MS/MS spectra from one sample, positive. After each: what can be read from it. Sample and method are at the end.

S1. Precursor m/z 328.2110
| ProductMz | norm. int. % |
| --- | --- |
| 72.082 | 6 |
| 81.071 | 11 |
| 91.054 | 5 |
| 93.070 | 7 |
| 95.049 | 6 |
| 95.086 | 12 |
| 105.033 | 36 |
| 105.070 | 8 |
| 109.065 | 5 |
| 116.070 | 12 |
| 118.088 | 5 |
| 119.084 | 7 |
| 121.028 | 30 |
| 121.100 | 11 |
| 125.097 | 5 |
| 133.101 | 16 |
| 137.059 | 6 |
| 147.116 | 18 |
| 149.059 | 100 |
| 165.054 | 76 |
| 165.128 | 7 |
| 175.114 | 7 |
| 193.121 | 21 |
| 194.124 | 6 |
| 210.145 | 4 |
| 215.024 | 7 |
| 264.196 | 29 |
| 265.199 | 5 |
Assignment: The ion is C17H30NO5+. (p = 0.97). Elutes at 5.2 min.
Annotated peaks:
81.071: C6H9+
91.054: C7H7+
93.070: C7H9+
95.049: C6H7O+
95.086: C7H11+
105.033: C7H5O+
105.070: C8H9+
109.065: C7H9O+
121.028: C7H5O2+
121.100: C9H13+
125.097: C8H13O+
133.101: C10H13+
137.059: C8H9O2+
149.059: C9H9O2+
165.054: C9H9O3+
165.128: C11H17O+
175.114: C12H15O+
264.196: C16H26NO2+ (CH2O2 + H2O lost)

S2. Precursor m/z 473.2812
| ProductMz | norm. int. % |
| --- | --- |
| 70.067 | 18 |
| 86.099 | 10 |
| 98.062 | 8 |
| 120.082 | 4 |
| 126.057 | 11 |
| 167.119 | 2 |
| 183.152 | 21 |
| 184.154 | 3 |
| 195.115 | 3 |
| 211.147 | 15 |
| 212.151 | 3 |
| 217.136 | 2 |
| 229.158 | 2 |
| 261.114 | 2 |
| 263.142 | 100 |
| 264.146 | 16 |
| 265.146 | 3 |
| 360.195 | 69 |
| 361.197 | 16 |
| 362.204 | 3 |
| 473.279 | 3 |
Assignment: Likely formula C25H36N4O5 ([M+H]+, ion C25H37N4O5+). Class: Polypeptides. (p = 1.00). Elutes at 3.5 min.
Structure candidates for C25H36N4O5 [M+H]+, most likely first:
CCC(C)C(N)C(=O)N1CCCC1C(=O)N1CCCC1C(=O)NC(Cc1ccccc1)C(=O)O (in silico) 0.06
CC(C)CC(N)C(=O)N1CCCC1C(=O)N1CCCC1C(=O)NC(Cc1ccccc1)C(=O)O (in silico) 0.05
other 0.89
Annotated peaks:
70.067: C4H8N+
86.099: C5H12N+
98.062: C5H8NO+
126.057: C6H8NO2+
183.152: C10H19N2O+
211.147: C11H19N2O2+
473.279: C25H37N4O5+ (precursor)

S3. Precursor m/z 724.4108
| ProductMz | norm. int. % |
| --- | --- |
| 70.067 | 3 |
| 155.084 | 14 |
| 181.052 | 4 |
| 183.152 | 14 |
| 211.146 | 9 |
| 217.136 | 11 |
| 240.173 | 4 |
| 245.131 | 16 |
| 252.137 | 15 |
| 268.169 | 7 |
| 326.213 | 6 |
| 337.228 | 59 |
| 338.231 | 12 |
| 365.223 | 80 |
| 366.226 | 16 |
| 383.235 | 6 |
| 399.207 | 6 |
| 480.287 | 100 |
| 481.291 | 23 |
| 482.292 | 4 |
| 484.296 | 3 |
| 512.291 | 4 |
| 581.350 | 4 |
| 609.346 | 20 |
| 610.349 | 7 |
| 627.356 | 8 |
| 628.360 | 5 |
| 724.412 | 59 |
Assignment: Likely formula C37H53N7O8 ([M+H]+, ion C37H54N7O8+). Class: Polypeptides. (p = 0.99). Elutes at 3.7 min.
Structure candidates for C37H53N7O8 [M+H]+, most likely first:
CCC(C)C(NC(=O)C1CCCN1C(=O)CNC(=O)C1CCCN1C(=O)C(Cc1ccccc1)NC(=O)C1CCCN1)C(=O)N1CCCC1C(=O)O (in silico) 0.15
CC(C)CC(NC(=O)C1CCCN1C(=O)CNC(=O)C1CCCN1C(=O)C(Cc1ccccc1)NC(=O)C1CCCN1)C(=O)N1CCCC1C(=O)O (in silico) 0.03
other 0.82
Annotated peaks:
155.084: C7H11N2O2+
183.152: C10H19N2O+
211.146: C11H19N2O2+
217.136: C13H17N2O+
245.131: C14H17N2O2+
252.137: C12H18N3O3+
627.356: C32H47N6O7+ (C5H7NO lost)
724.412: C37H54N7O8+ (precursor)

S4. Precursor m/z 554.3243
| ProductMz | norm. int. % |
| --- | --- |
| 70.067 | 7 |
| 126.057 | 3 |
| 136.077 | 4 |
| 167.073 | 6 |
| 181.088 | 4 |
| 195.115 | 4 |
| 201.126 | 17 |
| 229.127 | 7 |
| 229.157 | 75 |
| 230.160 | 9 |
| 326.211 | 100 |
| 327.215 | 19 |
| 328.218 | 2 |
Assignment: Likely formula C26H43N5O8 ([M+H]+, ion C26H44N5O8+). Class: Polypeptides. (p = 0.91). Elutes at 3.4 min.
Structure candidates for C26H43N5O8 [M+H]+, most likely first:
CCC(C)C(NC(=O)C1CCCN1C(=O)C1CCCN1C(=O)C(NC(=O)C(N)CC(=O)O)C(C)CC)C(=O)O (in silico) 0.08
CCC(C)C(NC(=O)C(N)CC(=O)O)C(=O)N1CCCC1C(=O)N1CCCC1C(=O)NC(CC(C)C)C(=O)O (in silico) 0.03
other 0.89
Annotated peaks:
167.073: C9H11O3+
181.088: C10H13O3+
195.115: C10H15N2O2+
201.126: C9H17N2O3+
229.157: C11H21N2O3+

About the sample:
Organism: Homo sapiens
Instrument: maXis
Preparation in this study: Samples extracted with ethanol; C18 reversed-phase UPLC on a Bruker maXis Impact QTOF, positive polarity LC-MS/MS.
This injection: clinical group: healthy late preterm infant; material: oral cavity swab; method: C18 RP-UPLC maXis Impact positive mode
